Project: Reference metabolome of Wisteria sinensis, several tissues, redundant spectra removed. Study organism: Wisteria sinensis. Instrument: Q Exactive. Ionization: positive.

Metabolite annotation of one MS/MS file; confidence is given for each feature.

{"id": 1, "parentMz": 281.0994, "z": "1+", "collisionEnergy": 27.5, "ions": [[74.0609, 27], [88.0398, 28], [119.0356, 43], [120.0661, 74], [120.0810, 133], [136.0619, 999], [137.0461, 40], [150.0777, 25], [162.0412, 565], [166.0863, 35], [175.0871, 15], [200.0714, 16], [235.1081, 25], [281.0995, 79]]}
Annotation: C10H13N6O4+; most likely C10H12N6O4 as [M+H]+. No structure assigned.
Fragment ions: 281.0995: C10H13N6O4+ (precursor); 162.0412: C6H4N5O+ (C4H9NO3 lost); 137.0461: C5H5N4O+ (C5H8N2O3 lost); 136.0619: C5H6N5+ (C5H7NO4 lost); 120.0661: C4H10NO3+ (C6H3N5O lost); 119.0356: C5H3N4+ (C5H10N2O4 lost)
Possible structures for C10H12N6O4 [M+H]+ (probability): 3-hydroxy-2-(7H-purin-6-ylcarbamoylamino)butanoic acid, CC(O)C(NC(=O)Nc1ncnc2nc[nH]c12)C(=O)O 47%; other 53%

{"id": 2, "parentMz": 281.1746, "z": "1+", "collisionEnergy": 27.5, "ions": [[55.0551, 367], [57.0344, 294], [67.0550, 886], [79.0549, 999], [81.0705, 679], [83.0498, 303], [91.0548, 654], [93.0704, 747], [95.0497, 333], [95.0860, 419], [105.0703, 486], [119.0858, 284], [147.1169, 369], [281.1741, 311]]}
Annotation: The ion is C16H25O4+.
Fragment ions: 281.1741: C16H25O4+ (precursor); 147.1169: C11H15+ (C5H10O4 lost); 119.0858: C9H11+ (C7H14O4 lost); 105.0703: C8H9+ (C8H16O4 lost); 95.0860: C7H11+ (C9H14O4 lost); 95.0497: C6H7O+ (C10H18O3 lost); 93.0704: C7H9+ (C9H16O4 lost); 91.0548: C7H7+ (C9H18O4 lost); 83.0498: C5H7O+ (C11H18O3 lost); 81.0705: C6H9+; 79.0549: C6H7+; 67.0550: C5H7+; 57.0344: C3H5O+; 55.0551: C4H7+

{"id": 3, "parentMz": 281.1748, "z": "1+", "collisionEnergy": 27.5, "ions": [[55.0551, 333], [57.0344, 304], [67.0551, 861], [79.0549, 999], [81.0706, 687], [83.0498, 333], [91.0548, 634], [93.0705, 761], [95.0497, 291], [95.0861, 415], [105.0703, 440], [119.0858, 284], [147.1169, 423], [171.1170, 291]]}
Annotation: The ion is C16H25O4+.
Fragment ions: 171.1170: C13H15+ (C3H10O4 lost); 147.1169: C11H15+ (C5H10O4 lost); 119.0858: C9H11+ (C7H14O4 lost); 105.0703: C8H9+ (C8H16O4 lost); 95.0861: C7H11+ (C9H14O4 lost); 95.0497: C6H7O+ (C10H18O3 lost); 93.0705: C7H9+ (C9H16O4 lost); 91.0548: C7H7+ (C9H18O4 lost); 83.0498: C5H7O+ (C11H18O3 lost); 81.0706: C6H9+; 79.0549: C6H7+; 67.0551: C5H7+; 57.0344: C3H5O+; 55.0551: C4H7+

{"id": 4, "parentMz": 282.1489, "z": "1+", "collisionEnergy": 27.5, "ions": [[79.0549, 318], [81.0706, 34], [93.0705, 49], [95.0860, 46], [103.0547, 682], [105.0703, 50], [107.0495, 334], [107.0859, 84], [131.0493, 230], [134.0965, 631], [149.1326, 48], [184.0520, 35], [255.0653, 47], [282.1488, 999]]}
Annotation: The ion is C18H20NO2+.
Fragment ions: 282.1488: C18H20NO2+ (precursor); 134.0965: C9H12N+ (C9H8O2 lost); 131.0493: C9H7O+ (C9H13NO lost); 107.0859: C8H11+ (C10H9NO2 lost); 107.0495: C7H7O+ (C11H13NO lost); 105.0703: C8H9+ (C10H11NO2 lost); 103.0547: C8H7+ (C10H13NO2 lost); 95.0860: C7H11+ (C11H9NO2 lost); 93.0705: C7H9+ (C11H11NO2 lost); 81.0706: C6H9+; 79.0549: C6H7+

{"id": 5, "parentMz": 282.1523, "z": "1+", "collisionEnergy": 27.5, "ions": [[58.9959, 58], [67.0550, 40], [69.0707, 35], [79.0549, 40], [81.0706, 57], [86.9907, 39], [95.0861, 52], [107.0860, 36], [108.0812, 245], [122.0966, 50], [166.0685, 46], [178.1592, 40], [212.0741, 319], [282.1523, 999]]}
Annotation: The ion is C15H24NO2S+.
Fragment ions: 282.1523: C15H24NO2S+ (precursor); 212.0741: C10H14NO2S+ (C5H10 lost); 178.1592: C12H20N+ (C3H4O2S lost); 166.0685: C9H12NS+ (C6H12O2 lost); 122.0966: C8H12N+ (C7H12O2S lost); 108.0812: C7H10N+ (C8H14O2S lost); 107.0860: C8H11+ (C7H13NO2S lost); 95.0861: C7H11+ (C8H13NO2S lost); 86.9907: C3H3OS+ (C12H21NO lost); 81.0706: C6H9+; 79.0549: C6H7+; 69.0707: C5H9+; 67.0550: C5H7+; 58.9959: C2H3S+

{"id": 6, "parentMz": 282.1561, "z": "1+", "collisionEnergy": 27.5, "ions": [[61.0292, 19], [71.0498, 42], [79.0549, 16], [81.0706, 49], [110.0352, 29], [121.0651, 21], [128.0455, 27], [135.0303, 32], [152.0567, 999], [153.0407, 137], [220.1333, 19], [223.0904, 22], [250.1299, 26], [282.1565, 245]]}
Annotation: C12H20N5O3+; most likely C12H19N5O3 as [M+H]+. No structure assigned.
Fragment ions: 282.1565: C12H20N5O3+ (precursor); 153.0407: C5H5N4O2+ (C7H15NO lost); 152.0567: C5H6N5O+ (C7H14O2 lost); 81.0706: C6H9+; 71.0498: C4H7O+

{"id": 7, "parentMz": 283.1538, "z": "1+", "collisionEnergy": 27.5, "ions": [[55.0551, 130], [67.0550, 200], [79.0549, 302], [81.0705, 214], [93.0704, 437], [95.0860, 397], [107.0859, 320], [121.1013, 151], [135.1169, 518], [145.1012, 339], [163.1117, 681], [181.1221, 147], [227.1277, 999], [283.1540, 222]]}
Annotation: C15H23O5+; most likely C15H22O5 as [M+H]+. No structure assigned.
Fragment ions: 283.1540: C15H23O5+ (precursor); 227.1277: C12H19O4+ (C3H4O lost); 181.1221: C11H17O2+ (C4H6O3 lost); 163.1117: C11H15O+ (C4H8O4 lost); 145.1012: C11H13+ (C4H10O5 lost); 135.1169: C10H15+ (C5H8O5 lost); 121.1013: C9H13+ (C6H10O5 lost); 107.0859: C8H11+ (C7H12O5 lost); 95.0860: C7H11+ (C8H12O5 lost); 93.0704: C7H9+ (C8H14O5 lost); 81.0705: C6H9+; 79.0549: C6H7+; 67.0550: C5H7+; 55.0551: C4H7+

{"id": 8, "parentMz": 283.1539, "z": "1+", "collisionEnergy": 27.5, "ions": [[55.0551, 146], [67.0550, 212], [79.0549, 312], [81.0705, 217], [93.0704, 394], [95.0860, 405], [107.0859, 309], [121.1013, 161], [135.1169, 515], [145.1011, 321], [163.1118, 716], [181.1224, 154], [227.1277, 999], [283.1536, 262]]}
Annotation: C15H23O5+; most likely C15H22O5 as [M+H]+. No structure assigned.
Fragment ions: 283.1536: C15H23O5+ (precursor); 227.1277: C12H19O4+ (C3H4O lost); 181.1224: C11H17O2+ (C4H6O3 lost); 163.1118: C11H15O+ (C4H8O4 lost); 145.1011: C11H13+ (C4H10O5 lost); 135.1169: C10H15+ (C5H8O5 lost); 121.1013: C9H13+ (C6H10O5 lost); 107.0859: C8H11+ (C7H12O5 lost); 95.0860: C7H11+ (C8H12O5 lost); 93.0704: C7H9+ (C8H14O5 lost); 81.0705: C6H9+; 79.0549: C6H7+; 67.0550: C5H7+; 55.0551: C4H7+

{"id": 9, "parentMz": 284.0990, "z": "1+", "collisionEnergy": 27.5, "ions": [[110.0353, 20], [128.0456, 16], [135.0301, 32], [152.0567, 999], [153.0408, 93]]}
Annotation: C10H14N5O5+; most likely C10H13N5O5 as [M+H]+. No structure assigned.
Fragment ions: 153.0408: C5H5N4O2+ (C5H9NO3 lost); 152.0567: C5H6N5O+ (C5H8O4 lost)
Possible structures for C10H13N5O5 [M+H]+ (probability): Guanosine, Nc1nc2c(ncn2C2OC(CO)C(O)C2O)c(=O)[nH]1 43%; other 57%

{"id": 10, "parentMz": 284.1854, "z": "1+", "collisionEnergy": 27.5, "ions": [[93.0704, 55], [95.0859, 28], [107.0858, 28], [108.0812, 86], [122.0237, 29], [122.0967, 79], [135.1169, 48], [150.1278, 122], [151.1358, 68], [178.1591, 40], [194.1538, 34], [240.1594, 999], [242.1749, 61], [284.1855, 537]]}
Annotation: The ion is C15H26NO4+.
Fragment ions: 284.1855: C15H26NO4+ (precursor); 242.1749: C13H24NO3+ (C2H2O lost); 240.1594: C13H22NO3+ (C2H4O lost); 178.1591: C12H20N+ (C3H6O4 lost); 150.1278: C10H16N+ (C5H10O4 lost); 135.1169: C10H15+ (C5H11NO4 lost); 122.0967: C8H12N+ (C7H14O4 lost); 108.0812: C7H10N+ (C8H16O4 lost); 93.0704: C7H9+ (C8H17NO4 lost)

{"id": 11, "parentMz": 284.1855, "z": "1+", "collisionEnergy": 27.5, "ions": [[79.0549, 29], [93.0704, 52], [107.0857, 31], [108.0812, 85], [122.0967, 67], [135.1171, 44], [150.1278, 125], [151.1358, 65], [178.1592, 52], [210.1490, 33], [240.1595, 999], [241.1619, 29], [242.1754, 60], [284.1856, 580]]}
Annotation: The ion is C15H26NO4+.
Fragment ions: 284.1856: C15H26NO4+ (precursor); 242.1754: C13H24NO3+ (C2H2O lost); 240.1595: C13H22NO3+ (C2H4O lost); 178.1592: C12H20N+ (C3H6O4 lost); 150.1278: C10H16N+ (C5H10O4 lost); 135.1171: C10H15+ (C5H11NO4 lost); 122.0967: C8H12N+ (C7H14O4 lost); 108.0812: C7H10N+ (C8H16O4 lost); 93.0704: C7H9+ (C8H17NO4 lost)

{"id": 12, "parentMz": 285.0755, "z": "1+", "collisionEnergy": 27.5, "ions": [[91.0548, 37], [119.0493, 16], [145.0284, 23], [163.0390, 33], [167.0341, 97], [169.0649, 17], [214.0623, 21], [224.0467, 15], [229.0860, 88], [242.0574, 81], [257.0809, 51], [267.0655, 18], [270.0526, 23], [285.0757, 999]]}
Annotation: Level 2: Prunetin | C16H12O5 | [M+H]+ | COc1cc(O)c2c(=O)c(-c3ccc(O)cc3)coc2c1.
Fragment ions: 285.0757: C16H13O5+ (precursor); 270.0526: C15H10O5+•; 267.0655: C16H11O4+ (H2O lost); 257.0809: C15H13O4+ (CO lost); 242.0574: C14H10O4+•; 229.0860: C14H13O3+ (C2O2 lost); 224.0467: C14H8O3+•; 214.0623: C13H10O3+•; 169.0649: C12H9O+ (C4H4O4 lost); 167.0341: C8H7O4+ (C8H6O lost); 163.0390: C9H7O3+ (C7H6O2 lost); 145.0284: C9H5O2+ (C7H8O3 lost); 119.0493: C8H7O+ (C8H6O4 lost); 91.0548: C7H7+ (C9H6O5 lost)

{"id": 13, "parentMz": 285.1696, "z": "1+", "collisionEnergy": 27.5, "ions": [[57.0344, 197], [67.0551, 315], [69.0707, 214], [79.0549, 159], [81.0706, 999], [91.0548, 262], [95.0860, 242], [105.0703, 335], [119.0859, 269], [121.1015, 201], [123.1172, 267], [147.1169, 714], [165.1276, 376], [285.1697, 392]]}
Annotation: The ion is C15H25O5+.
Fragment ions: 285.1697: C15H25O5+ (precursor); 165.1276: C11H17O+ (C4H8O4 lost); 147.1169: C11H15+ (C4H10O5 lost); 123.1172: C9H15+ (C6H10O5 lost); 121.1015: C9H13+ (C6H12O5 lost); 119.0859: C9H11+ (C6H14O5 lost); 105.0703: C8H9+ (C7H16O5 lost); 95.0860: C7H11+ (C8H14O5 lost); 91.0548: C7H7+ (C8H18O5 lost); 81.0706: C6H9+; 79.0549: C6H7+; 69.0707: C5H9+; 67.0551: C5H7+; 57.0344: C3H5O+

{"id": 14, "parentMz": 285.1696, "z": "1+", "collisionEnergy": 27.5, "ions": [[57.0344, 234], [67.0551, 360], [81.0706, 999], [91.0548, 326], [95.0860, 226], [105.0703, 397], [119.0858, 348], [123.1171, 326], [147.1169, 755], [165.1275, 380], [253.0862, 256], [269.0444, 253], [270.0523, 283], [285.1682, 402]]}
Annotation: The ion is C15H25O5+.
Fragment ions: 285.1682: C15H25O5+ (precursor); 165.1275: C11H17O+ (C4H8O4 lost); 147.1169: C11H15+ (C4H10O5 lost); 123.1171: C9H15+ (C6H10O5 lost); 119.0858: C9H11+ (C6H14O5 lost); 105.0703: C8H9+ (C7H16O5 lost); 95.0860: C7H11+ (C8H14O5 lost); 91.0548: C7H7+ (C8H18O5 lost); 81.0706: C6H9+; 67.0551: C5H7+; 57.0344: C3H5O+

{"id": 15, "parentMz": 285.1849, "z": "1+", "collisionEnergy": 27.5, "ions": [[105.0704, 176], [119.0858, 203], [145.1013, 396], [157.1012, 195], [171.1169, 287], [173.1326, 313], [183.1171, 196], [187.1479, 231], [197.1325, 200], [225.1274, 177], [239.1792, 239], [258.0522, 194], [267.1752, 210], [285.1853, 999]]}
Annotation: The ion is C19H25O2+.
Fragment ions: 285.1853: C19H25O2+ (precursor); 267.1752: C19H23O+ (H2O lost); 239.1792: C18H23+ (CH2O2 lost); 225.1274: C16H17O+ (C3H8O lost); 197.1325: C15H17+ (C4H8O2 lost); 187.1479: C14H19+ (C5H6O2 lost); 183.1171: C14H15+ (C5H10O2 lost); 173.1326: C13H17+ (C6H8O2 lost); 171.1169: C13H15+ (C6H10O2 lost); 157.1012: C12H13+ (C7H12O2 lost); 145.1013: C11H13+ (C8H12O2 lost); 119.0858: C9H11+ (C10H14O2 lost); 105.0704: C8H9+ (C11H16O2 lost)

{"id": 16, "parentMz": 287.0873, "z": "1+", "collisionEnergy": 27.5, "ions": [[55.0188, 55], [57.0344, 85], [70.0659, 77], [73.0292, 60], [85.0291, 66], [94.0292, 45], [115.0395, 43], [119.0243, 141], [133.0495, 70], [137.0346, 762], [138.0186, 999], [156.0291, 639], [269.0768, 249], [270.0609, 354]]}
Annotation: C11H15N2O7+; most likely C11H14N2O7 as [M+H]+. No structure assigned.
Fragment ions: 270.0609: C11H12NO7+ (NH3 lost); 269.0768: C11H13N2O6+ (H2O lost); 156.0291: C6H6NO4+ (C5H9NO3 lost); 138.0186: C6H4NO3+ (C5H11NO4 lost); 137.0346: C6H5N2O2+ (C5H10O5 lost); 133.0495: C5H9O4+ (C6H6N2O3 lost); 115.0395: C5H7O3+ (C6H8N2O4 lost); 94.0292: C5H4NO+ (C6H11NO6 lost); 85.0291: C4H5O2+; 73.0292: C3H5O2+; 70.0659: C4H8N+; 57.0344: C3H5O+; 55.0188: C3H3O+

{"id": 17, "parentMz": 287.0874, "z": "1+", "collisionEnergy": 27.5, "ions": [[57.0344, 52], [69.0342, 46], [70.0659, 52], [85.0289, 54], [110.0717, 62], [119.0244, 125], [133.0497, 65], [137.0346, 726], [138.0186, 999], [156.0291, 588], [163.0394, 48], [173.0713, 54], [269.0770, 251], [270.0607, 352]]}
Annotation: C11H15N2O7+; most likely C11H14N2O7 as [M+H]+. No structure assigned.
Fragment ions: 270.0607: C11H12NO7+ (NH3 lost); 269.0770: C11H13N2O6+ (H2O lost); 173.0713: C10H9N2O+ (CH6O6 lost); 163.0394: C9H7O3+ (C2H8N2O4 lost); 156.0291: C6H6NO4+ (C5H9NO3 lost); 138.0186: C6H4NO3+ (C5H11NO4 lost); 137.0346: C6H5N2O2+ (C5H10O5 lost); 133.0497: C5H9O4+ (C6H6N2O3 lost); 85.0289: C4H5O2+; 70.0659: C4H8N+; 69.0342: C4H5O+; 57.0344: C3H5O+

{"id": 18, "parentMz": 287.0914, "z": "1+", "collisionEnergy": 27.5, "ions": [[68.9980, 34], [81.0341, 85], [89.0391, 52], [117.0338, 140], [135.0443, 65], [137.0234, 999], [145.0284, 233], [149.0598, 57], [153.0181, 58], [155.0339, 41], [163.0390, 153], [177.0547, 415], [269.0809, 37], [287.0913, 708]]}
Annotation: [M+H]+, C16H14O5, COc1cc(C=CC(=O)c2ccc(O)cc2O)ccc1O, Homobutein [level 2].
Fragment ions: 287.0913: C16H15O5+ (precursor); 269.0809: C16H13O4+ (H2O lost); 177.0547: C10H9O3+ feruloyl acylium; 163.0390: C9H7O3+ caffeoyl acylium; 155.0339: C7H7O4+ (C9H8O lost); 153.0181: C7H5O4+ (C9H10O lost); 149.0598: C9H9O2+ (C7H6O3 lost); 145.0284: C9H5O2+ (C7H10O3 lost); 137.0234: C7H5O3+ (C9H10O2 lost); 135.0443: C8H7O2+ (C8H8O3 lost); 117.0338: C8H5O+ (C8H10O4 lost); 89.0391: C7H5+ (C9H10O5 lost); 81.0341: C5H5O+; 68.9980: C3HO2+

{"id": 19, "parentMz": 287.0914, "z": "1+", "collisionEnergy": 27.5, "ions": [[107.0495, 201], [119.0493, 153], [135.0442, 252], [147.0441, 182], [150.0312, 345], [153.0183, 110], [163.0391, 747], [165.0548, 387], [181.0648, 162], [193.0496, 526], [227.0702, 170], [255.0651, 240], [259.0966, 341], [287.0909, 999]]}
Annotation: The ion is C16H15O5+.
Fragment ions: 287.0909: C16H15O5+ (precursor); 259.0966: C15H15O4+ (CO lost); 255.0651: C15H11O4+ (CH4O lost); 227.0702: C14H11O3+ (C2H4O2 lost); 193.0496: C10H9O4+ (C6H6O lost); 181.0648: C13H9O+ (C3H6O4 lost); 165.0548: C9H9O3+ (C7H6O2 lost); 163.0391: C9H7O3+ (C7H8O2 lost); 153.0183: C7H5O4+ (C9H10O lost); 150.0312: C8H6O3+•; 147.0441: C9H7O2+ (C7H8O3 lost); 135.0442: C8H7O2+ (C8H8O3 lost); 119.0493: C8H7O+ (C8H8O4 lost); 107.0495: C7H7O+ (C9H8O4 lost)

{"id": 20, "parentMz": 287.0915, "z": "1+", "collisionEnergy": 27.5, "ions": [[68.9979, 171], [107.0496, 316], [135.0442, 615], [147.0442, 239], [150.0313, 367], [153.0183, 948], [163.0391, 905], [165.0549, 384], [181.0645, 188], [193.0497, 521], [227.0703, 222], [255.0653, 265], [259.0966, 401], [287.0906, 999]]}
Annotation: The ion is C16H15O5+.
Fragment ions: 287.0906: C16H15O5+ (precursor); 259.0966: C15H15O4+ (CO lost); 255.0653: C15H11O4+ (CH4O lost); 227.0703: C14H11O3+ (C2H4O2 lost); 193.0497: C10H9O4+ (C6H6O lost); 181.0645: C13H9O+ (C3H6O4 lost); 165.0549: C9H9O3+ (C7H6O2 lost); 163.0391: C9H7O3+ (C7H8O2 lost); 153.0183: C7H5O4+ (C9H10O lost); 150.0313: C8H6O3+•; 147.0442: C9H7O2+ (C7H8O3 lost); 135.0442: C8H7O2+ (C8H8O3 lost); 107.0496: C7H7O+ (C9H8O4 lost); 68.9979: C3HO2+

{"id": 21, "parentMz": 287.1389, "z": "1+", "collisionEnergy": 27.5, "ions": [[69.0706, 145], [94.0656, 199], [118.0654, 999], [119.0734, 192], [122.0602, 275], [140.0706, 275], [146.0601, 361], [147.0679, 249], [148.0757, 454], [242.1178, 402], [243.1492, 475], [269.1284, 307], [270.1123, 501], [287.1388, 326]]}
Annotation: The ion is C16H19N2O3+.
Fragment ions: 287.1388: C16H19N2O3+ (precursor); 270.1123: C16H16NO3+ (NH3 lost); 269.1284: C16H17N2O2+ (H2O lost); 243.1492: C15H19N2O+ (CO2 lost); 242.1178: C15H16NO2+ (CH3NO lost); 148.0757: C9H10NO+ (C7H9NO2 lost); 147.0679: C9H9NO+•; 146.0601: C9H8NO+ (C7H11NO2 lost); 140.0706: C7H10NO2+ (C9H9NO lost); 122.0602: C7H8NO+ (C9H11NO2 lost); 119.0734: C8H9N+•; 118.0654: C8H8N+ (C8H11NO3 lost); 94.0656: C6H8N+ (C10H11NO3 lost); 69.0706: C5H9+

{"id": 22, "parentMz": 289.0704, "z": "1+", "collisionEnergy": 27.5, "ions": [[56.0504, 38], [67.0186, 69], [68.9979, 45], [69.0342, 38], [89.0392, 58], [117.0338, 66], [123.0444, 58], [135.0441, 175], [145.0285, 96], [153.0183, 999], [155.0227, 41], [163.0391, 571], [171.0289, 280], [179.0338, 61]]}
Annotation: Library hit: Oc1cc(O)c2c(c1)C(=O)C(c1ccc(O)c(O)c1)CO2; C15H12O6; [M+H]+. Ambiguous: Eriodictyol (O=C1CC(c2ccc(O)c(O)c2)Oc2cc(O)cc(O)c21) fits too.
Fragment ions: 179.0338: C9H7O4+ (C6H6O2 lost); 171.0289: C7H7O5+ (C8H6O lost); 163.0391: C9H7O3+ (C6H6O3 lost); 153.0183: C7H5O4+ (C8H8O2 lost); 145.0285: C9H5O2+ (C6H8O4 lost); 135.0441: C8H7O2+ (C7H6O4 lost); 123.0444: C7H7O2+ (C8H6O4 lost); 117.0338: C8H5O+ (C7H8O5 lost); 89.0392: C7H5+; 69.0342: C4H5O+; 68.9979: C3HO2+; 67.0186: C4H3O+

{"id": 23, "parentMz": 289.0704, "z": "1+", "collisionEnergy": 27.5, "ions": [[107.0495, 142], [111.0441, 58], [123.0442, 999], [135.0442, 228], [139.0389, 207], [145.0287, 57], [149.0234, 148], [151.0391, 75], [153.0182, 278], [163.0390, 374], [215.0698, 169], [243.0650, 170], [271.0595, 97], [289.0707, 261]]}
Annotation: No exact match. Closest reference: Robinetin, O=c1c(O)c(-c2cc(O)c(O)c(O)c2)oc2cc(O)ccc12 ([M+H]+ 303.0499), shifted by -13.9793 (+H2 -O). Formula C15H12O6, [M+H]+. The link is tentative.
Fragment ions: 289.0707: C15H13O6+ (precursor); 271.0595: C15H11O5+ (H2O lost); 243.0650: C14H11O4+ (CH2O2 lost); 215.0698: C13H11O3+ (C2H2O3 lost); 163.0390: C9H7O3+ (C6H6O3 lost); 153.0182: C7H5O4+ (C8H8O2 lost); 151.0391: C8H7O3+ (C7H6O3 lost); 149.0234: C8H5O3+ (C7H8O3 lost); 139.0389: C7H7O3+ (C8H6O3 lost); 135.0442: C8H7O2+ (C7H6O4 lost); 123.0442: C7H7O2+ (C8H6O4 lost); 111.0441: C6H7O2+ (C9H6O4 lost); 107.0495: C7H7O+ (C8H6O5 lost)

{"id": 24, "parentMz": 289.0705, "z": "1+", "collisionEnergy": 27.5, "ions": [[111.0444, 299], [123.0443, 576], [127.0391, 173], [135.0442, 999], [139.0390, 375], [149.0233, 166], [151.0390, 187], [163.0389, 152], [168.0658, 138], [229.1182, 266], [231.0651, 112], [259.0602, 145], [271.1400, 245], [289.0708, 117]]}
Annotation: C15H13O6+; most likely C15H12O6 as [M+H]+. No structure assigned.
Fragment ions: 289.0708: C15H13O6+ (precursor); 259.0602: C14H11O5+ (CH2O lost); 231.0651: C13H11O4+ (C2H2O2 lost); 163.0389: C9H7O3+ (C6H6O3 lost); 151.0390: C8H7O3+ (C7H6O3 lost); 149.0233: C8H5O3+ (C7H8O3 lost); 139.0390: C7H7O3+ (C8H6O3 lost); 135.0442: C8H7O2+ (C7H6O4 lost); 127.0391: C6H7O3+ (C9H6O3 lost); 123.0443: C7H7O2+ (C8H6O4 lost); 111.0444: C6H7O2+ (C9H6O4 lost)
Possible structures for C15H12O6 [M+H]+ (probability): 2-(3,4-dihydroxyphenyl)-2H-chromene-3,5,7-triol, OC1=Cc2c(O)cc(O)cc2OC1c1ccc(O)c(O)c1 11%; O=C1Oc2cc(O)cc(O)c2CC1c1ccc(O)cc1O 3%; 2-(2,6-dihydroxyphenyl)-5,7-dihydroxy-4H-chromen-3-one, O=C1Cc2c(O)cc(O)cc2OC1c1c(O)cccc1O 3%; other 83%

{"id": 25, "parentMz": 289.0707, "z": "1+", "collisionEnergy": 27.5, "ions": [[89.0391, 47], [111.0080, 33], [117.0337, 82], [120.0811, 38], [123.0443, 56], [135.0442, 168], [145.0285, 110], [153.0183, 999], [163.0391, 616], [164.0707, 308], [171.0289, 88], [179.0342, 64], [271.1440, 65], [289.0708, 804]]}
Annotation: C15H13O6+; most likely C15H12O6 as [M+H]+. No structure assigned.
Fragment ions: 289.0708: C15H13O6+ (precursor); 179.0342: C9H7O4+ (C6H6O2 lost); 171.0289: C7H7O5+ (C8H6O lost); 163.0391: C9H7O3+ (C6H6O3 lost); 153.0183: C7H5O4+ (C8H8O2 lost); 145.0285: C9H5O2+ (C6H8O4 lost); 135.0442: C8H7O2+ (C7H6O4 lost); 123.0443: C7H7O2+ (C8H6O4 lost); 117.0337: C8H5O+ (C7H8O5 lost); 89.0391: C7H5+
Possible structures for C15H12O6 [M+H]+ (probability): 2',3,4,4',6'-pentahydroxychalcone, O=C(C=Cc1ccc(O)c(O)c1)c1c(O)cc(O)cc1O 14%; Eriodictyol, O=C1CC(c2ccc(O)c(O)c2)Oc2cc(O)cc(O)c21 14%; O=C1c2cc(O)cc(O)c2OCC1c1ccc(O)c(O)c1 8%; other 64%

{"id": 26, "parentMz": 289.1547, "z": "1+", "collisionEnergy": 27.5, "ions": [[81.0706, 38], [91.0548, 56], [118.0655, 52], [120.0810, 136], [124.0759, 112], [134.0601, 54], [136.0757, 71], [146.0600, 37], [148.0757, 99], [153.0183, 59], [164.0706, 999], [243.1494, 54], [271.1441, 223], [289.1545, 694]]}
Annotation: The ion is C16H21N2O3+.
Fragment ions: 289.1545: C16H21N2O3+ (precursor); 271.1441: C16H19N2O2+ (H2O lost); 243.1494: C15H19N2O+ (CH2O2 lost); 164.0706: C9H10NO2+ (C7H11NO lost); 148.0757: C9H10NO+ (C7H11NO2 lost); 136.0757: C8H10NO+ (C8H11NO2 lost); 134.0601: C8H8NO+ (C8H13NO2 lost); 124.0759: C7H10NO+ (C9H11NO2 lost); 120.0810: C8H10N+ (C8H11NO3 lost); 118.0655: C8H8N+ (C8H13NO3 lost); 91.0548: C7H7+ (C9H14N2O3 lost)

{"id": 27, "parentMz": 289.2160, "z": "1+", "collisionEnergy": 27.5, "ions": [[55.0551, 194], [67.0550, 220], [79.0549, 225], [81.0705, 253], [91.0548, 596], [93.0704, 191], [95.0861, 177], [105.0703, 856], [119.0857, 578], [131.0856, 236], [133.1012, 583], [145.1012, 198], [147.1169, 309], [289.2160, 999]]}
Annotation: The ion is C19H29O2+.
Fragment ions: 289.2160: C19H29O2+ (precursor); 147.1169: C11H15+ (C8H14O2 lost); 145.1012: C11H13+ (C8H16O2 lost); 133.1012: C10H13+ (C9H16O2 lost); 131.0856: C10H11+ (C9H18O2 lost); 119.0857: C9H11+ (C10H18O2 lost); 105.0703: C8H9+ (C11H20O2 lost); 95.0861: C7H11+ (C12H18O2 lost); 93.0704: C7H9+ (C12H20O2 lost); 91.0548: C7H7+ (C12H22O2 lost); 81.0705: C6H9+; 79.0549: C6H7+; 67.0550: C5H7+; 55.0551: C4H7+

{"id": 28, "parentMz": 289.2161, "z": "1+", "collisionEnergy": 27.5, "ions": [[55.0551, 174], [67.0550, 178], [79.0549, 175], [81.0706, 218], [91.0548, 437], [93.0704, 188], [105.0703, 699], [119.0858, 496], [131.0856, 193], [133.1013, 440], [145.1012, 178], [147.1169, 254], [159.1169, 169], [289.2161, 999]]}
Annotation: The ion is C19H29O2+.
Fragment ions: 289.2161: C19H29O2+ (precursor); 159.1169: C12H15+ (C7H14O2 lost); 147.1169: C11H15+ (C8H14O2 lost); 145.1012: C11H13+ (C8H16O2 lost); 133.1013: C10H13+ (C9H16O2 lost); 131.0856: C10H11+ (C9H18O2 lost); 119.0858: C9H11+ (C10H18O2 lost); 105.0703: C8H9+ (C11H20O2 lost); 93.0704: C7H9+ (C12H20O2 lost); 91.0548: C7H7+ (C12H22O2 lost); 81.0706: C6H9+; 79.0549: C6H7+; 67.0550: C5H7+; 55.0551: C4H7+

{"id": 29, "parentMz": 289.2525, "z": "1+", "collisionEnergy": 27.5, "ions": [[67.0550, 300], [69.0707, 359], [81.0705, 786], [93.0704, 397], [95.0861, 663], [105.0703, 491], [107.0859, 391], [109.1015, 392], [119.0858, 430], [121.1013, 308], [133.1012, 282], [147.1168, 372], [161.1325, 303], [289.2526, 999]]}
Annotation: The ion is C20H33O+.
Fragment ions: 289.2526: C20H33O+ (precursor); 161.1325: C12H17+ (C8H16O lost); 147.1168: C11H15+ (C9H18O lost); 133.1012: C10H13+ (C10H20O lost); 121.1013: C9H13+ (C11H20O lost); 119.0858: C9H11+ (C11H22O lost); 109.1015: C8H13+ (C12H20O lost); 107.0859: C8H11+ (C12H22O lost); 105.0703: C8H9+ (C12H24O lost); 95.0861: C7H11+ (C13H22O lost); 93.0704: C7H9+ (C13H24O lost); 81.0705: C6H9+; 69.0707: C5H9+; 67.0550: C5H7+

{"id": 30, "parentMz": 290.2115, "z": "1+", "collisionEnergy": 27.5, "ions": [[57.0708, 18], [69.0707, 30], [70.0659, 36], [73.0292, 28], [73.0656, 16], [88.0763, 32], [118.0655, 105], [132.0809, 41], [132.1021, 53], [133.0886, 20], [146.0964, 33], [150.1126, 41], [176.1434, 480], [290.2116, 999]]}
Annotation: The ion is C18H28NO2+.
Fragment ions: 290.2116: C18H28NO2+ (precursor); 176.1434: C12H18N+ (C6H10O2 lost); 146.0964: C10H12N+ (C8H16O2 lost); 132.1021: C6H14NO2+ (C12H14 lost); 132.0809: C9H10N+ (C9H18O2 lost); 118.0655: C8H8N+ (C10H20O2 lost); 88.0763: C4H10NO+; 73.0292: C3H5O2+; 70.0659: C4H8N+; 69.0707: C5H9+
